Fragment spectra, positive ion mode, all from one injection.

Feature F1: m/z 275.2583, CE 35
57.0703 [37.0] (C4H9+); 59.0496 [100.0] (C3H7O+); 69.0702 [4.2] (C5H9+); 71.0860 [65.0] (C5H11+); 83.0859 [3.4]; 85.1017 [62.6] (C6H13+ (C10H22O3 lost)); 95.0005 [2.5]; 98.9454 [2.5]; 109.9619 [2.4]; 111.0111 [2.6]; 117.0915 [7.8] (C6H13O2+ (C10H22O lost)); 140.9447 [2.7]; 185.2244 [2.9]; 192.8334 [2.5]; 212.2388 [2.6]; 235.0022 [2.4]; 266.9458 [2.8]
-> Ion C16H35O3+, likely [M+H]+ of C16H34O3; structure open. Estimated probability 0.99. Elutes at 22.2 min.
Possible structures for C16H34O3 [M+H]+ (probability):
- 1-(1-decoxypropan-2-yloxy)propan-2-ol, CCCCCCCCCCOCC(C)OCC(C)O 0.11
- CC(C)CCCC(C)CCOCC(C)OCC(C)O (in silico) 0.08
- something else 0.81

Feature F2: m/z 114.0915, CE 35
55.0546 [5.5] (C4H7+ (C2H5NO lost)); 57.9776 [1.2]; 67.0545 [2.3] (C5H7+ (CH5NO lost)); 68.0499 [2.6] (C4H6N+ (C2H6O lost)); 69.0703 [11.2] (C5H9+ (CH3NO lost)); 72.0813 [1.7] (C4H10N+ (C2H2O lost)); 75.9979 [1.2]; 76.0003 [1.3]; 77.0390 [1.5]; 79.0547 [14.1] (C6H7+ (H2O + NH3 lost)); 96.0813 [8.1] (C6H10N+ (H2O lost)); 97.0651 [2.7] (C6H9O+ (NH3 lost)); 99.1209 [1.2]; 104.9974 [1.2]; 114.0919 [100.0] (C6H12NO+ precursor)
-> Ion formula C6H12NO+; adduct and structure open. Estimated probability 1.00. Elutes at 22.3 min.

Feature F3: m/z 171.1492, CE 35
55.0545 [25.0] (C4H7+ (C5H12N2O lost)); 72.0449 [100.0] (C3H6NO+ (C6H13N lost)); 89.0712 [41.8] (C3H9N2O+ (C6H10 lost)); 112.8961 [40.4]; 171.1495 [38.2] (C9H19N2O+ precursor)
-> Ion C9H19N2O+, likely [M+H]+ of C9H18N2O; structure open. Estimated probability 0.95. Elutes at 22.2 min.
Possible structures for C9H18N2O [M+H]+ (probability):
- 3-Cyclohexyl-1,1-dimethylurea, CN(C)C(=O)NC1CCCCC1 0.25
- something else 0.75

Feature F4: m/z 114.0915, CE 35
55.0181 [1.7] (C3H3O+ (C3H9N lost)); 55.0545 [5.6] (C4H7+ (C2H5NO lost)); 64.0973 [1.2]; 67.0546 [2.5] (C5H7+ (CH5NO lost)); 69.0703 [13.1] (C5H9+ (CH3NO lost)); 79.0547 [14.9] (C6H7+ (H2O + NH3 lost)); 95.0496 [2.4]; 95.9449 [1.5]; 96.0813 [7.6] (C6H10N+ (H2O lost)); 97.0652 [1.6] (C6H9O+ (NH3 lost)); 114.0919 [100.0] (C6H12NO+ precursor)
-> Ion formula C6H12NO+; adduct and structure open. Estimated probability 1.00. Elutes at 22.2 min.

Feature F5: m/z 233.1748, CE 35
57.0339 [100.0] (C3H5O+ (C9H20O3 lost)); 59.0496 [41.4] (C3H7O+ (C9H18O3 lost)); 151.9811 [8.2]; 228.2805 [7.7]
-> Ion formula C12H25O4+; adduct and structure open. Estimated probability 0.97. Elutes at 22.2 min.
Possible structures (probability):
- 3-[3-(3-prop-2-enoxypropoxy)propoxy]propan-1-ol, C=CCOCCCOCCCOCCCO as [M+H]+ 0.06
- Tetrapropylene glycol, CC(O)COC(C)COC(C)COC(C)CO as [M+H-H2O]+ 0.06
- CC=COC(C)COCC(C)OCC(C)O as [M+H]+ (in silico) 0.03
- something else 0.85

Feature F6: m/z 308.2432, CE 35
57.0338 [100.0] (C3H5O+); 59.0495 [50.0] (C3H7O+); 60.9545 [22.3]; 101.0567 [18.1]; 112.8962 [40.9]; 130.9728 [17.8]
-> Ion formula C15H34NO5+; adduct and structure open. This ion alone may not settle the call. Estimated probability 0.92. Elutes at 22.3 min.

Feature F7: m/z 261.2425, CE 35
57.0703 [35.2] (C4H9+); 59.0496 [100.0] (C3H7O+); 67.0628 [4.2]; 71.0860 [26.2] (C5H11+ (C10H22O3 lost)); 85.1015 [21.1] (C6H13+ (C9H20O3 lost)); 103.0759 [31.1] (C5H11O2+ (C10H22O lost)); 112.8963 [96.7]; 206.8554 [4.7]
-> Ion C15H33O3+, likely [M+H]+ of C15H32O3; structure open. Class: Organooxygen compounds. Estimated probability 0.97. Elutes at 22.2 min.
Possible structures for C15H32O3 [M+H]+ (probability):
- 1-[2-(2-methoxyethoxy)ethoxy]decane, CCCCCCCCCCOCCOCCOC 0.45
- something else 0.55

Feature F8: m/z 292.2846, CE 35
50.9630 [2.9]; 55.9482 [3.0]; 57.0338 [4.2] (C3H5O+); 57.0703 [50.5] (C4H9+); 59.0495 [100.0] (C3H7O+); 69.0702 [2.8]; 71.0860 [46.5] (C5H11+); 77.1091 [2.4]; 85.1017 [43.0] (C6H13+); 99.1173 [4.0]; 114.8938 [3.3]; 116.8915 [2.8]; 117.0915 [12.0] (C6H13O2+ (C10H25NO lost)); 135.1021 [8.6] (C6H15O3+ (C10H23N lost)); 216.8921 [2.6]
-> Ion C16H38NO3+, likely [M+NH4]+ of C16H34O3; structure open. Estimated probability 0.95. Elutes at 22.2 min.

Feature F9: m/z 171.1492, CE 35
55.0545 [21.2] (C4H7+ (C5H12N2O lost)); 64.0128 [15.3]; 72.0448 [100.0] (C3H6NO+ (C6H13N lost)); 76.0043 [14.8]; 76.0069 [15.4]; 89.0714 [32.1] (C3H9N2O+ (C6H10 lost)); 112.8961 [54.5]; 171.1495 [48.2] (C9H19N2O+ precursor)
-> Ion C9H19N2O+, likely [M+H]+ of C9H18N2O; structure open. Estimated probability 0.94. Elutes at 22.2 min.
Possible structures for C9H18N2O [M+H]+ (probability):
- 3-Cyclohexyl-1,1-dimethylurea, CN(C)C(=O)NC1CCCCC1 0.25
- something else 0.75

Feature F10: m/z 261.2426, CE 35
54.9029 [4.2]; 57.0703 [34.0] (C4H9+); 59.0496 [100.0] (C3H7O+); 71.0860 [38.9] (C5H11+ (C10H22O3 lost)); 85.1015 [20.8] (C6H13+ (C9H20O3 lost)); 103.0759 [33.0] (C5H11O2+ (C10H22O lost)); 112.8963 [94.7]; 167.0397 [4.6]; 211.9542 [5.9]
-> Ion C15H33O3+, likely [M+H]+ of C15H32O3; structure open. Class: Organooxygen compounds. Estimated probability 0.96. Elutes at 22.3 min.
Possible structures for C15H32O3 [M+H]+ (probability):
- 1-[2-(2-methoxyethoxy)ethoxy]decane, CCCCCCCCCCOCCOCCOC 0.45
- something else 0.55

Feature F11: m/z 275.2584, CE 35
57.0703 [32.1] (C4H9+); 59.0495 [100.0] (C3H7O+); 69.0702 [7.2] (C5H9+); 71.0860 [73.2] (C5H11+); 85.1017 [54.7] (C6H13+ (C10H22O3 lost)); 117.0912 [7.0] (C6H13O2+ (C10H22O lost)); 141.1649 [2.7]; 186.1808 [2.6]
-> Ion C16H35O3+, likely [M+H]+ of C16H34O3; structure open. Estimated probability 0.99. Elutes at 22.3 min.
Possible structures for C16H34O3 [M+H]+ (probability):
- 1-(1-decoxypropan-2-yloxy)propan-2-ol, CCCCCCCCCCOCC(C)OCC(C)O 0.11
- CC(C)CCCC(C)CCOCC(C)OCC(C)O (in silico) 0.08
- something else 0.81

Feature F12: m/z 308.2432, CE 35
54.9307 [19.7]; 57.0339 [100.0] (C3H5O+); 59.0494 [33.3] (C3H7O+); 112.8964 [24.4]; 157.1221 [26.9] (C9H17O2+ (C6H17NO3 lost)); 170.1208 [17.6]
-> Ion formula C15H34NO5+; adduct and structure open. This ion alone may not settle the call. Estimated probability 0.92. Elutes at 22.2 min.

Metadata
Organism or sample type: Vibrio cholerae
Acquired on: Thermo Fusion Orbitrap
Strain: N16961 background
Material: bacterial cells
Method: hilic pos
Run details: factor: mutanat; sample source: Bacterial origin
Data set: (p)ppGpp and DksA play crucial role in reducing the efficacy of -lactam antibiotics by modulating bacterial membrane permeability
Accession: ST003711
